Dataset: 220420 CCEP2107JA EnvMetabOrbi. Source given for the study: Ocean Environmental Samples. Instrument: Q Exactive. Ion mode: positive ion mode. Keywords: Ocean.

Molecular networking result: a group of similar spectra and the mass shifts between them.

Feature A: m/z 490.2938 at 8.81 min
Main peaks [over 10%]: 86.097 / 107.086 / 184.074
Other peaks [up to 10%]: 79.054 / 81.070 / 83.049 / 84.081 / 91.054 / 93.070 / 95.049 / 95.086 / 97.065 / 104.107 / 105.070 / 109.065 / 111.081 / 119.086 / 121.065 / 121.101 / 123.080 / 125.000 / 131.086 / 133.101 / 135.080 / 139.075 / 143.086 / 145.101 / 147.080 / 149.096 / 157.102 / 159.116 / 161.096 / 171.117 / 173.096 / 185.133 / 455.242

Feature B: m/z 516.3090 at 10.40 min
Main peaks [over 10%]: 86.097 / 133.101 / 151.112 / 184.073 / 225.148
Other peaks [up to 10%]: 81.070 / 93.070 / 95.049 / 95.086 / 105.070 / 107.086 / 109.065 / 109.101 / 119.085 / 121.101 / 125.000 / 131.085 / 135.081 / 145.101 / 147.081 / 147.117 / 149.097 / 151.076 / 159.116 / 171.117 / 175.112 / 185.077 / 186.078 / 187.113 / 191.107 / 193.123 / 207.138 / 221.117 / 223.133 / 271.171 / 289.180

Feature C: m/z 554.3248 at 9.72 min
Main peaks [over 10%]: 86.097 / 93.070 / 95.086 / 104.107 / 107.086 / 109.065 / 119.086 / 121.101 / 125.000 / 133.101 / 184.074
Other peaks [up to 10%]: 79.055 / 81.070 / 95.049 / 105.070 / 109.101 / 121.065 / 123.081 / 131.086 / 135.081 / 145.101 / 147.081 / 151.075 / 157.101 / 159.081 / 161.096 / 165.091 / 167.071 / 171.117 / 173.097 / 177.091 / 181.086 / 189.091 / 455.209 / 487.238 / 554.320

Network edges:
C = A +C5H4 (64.031)
B = A +C2H2 (26.015)

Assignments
C: Level 3: LPC 21:6 | C29H48NO7P | [M+H]+.
A: [M+H]+ of LPC 16:3, C24H44NO7P (rule-based lipid annotation).
B: lysophosphatidylcholine; LPC 18:4; C26H46NO7P; [M+H]+.
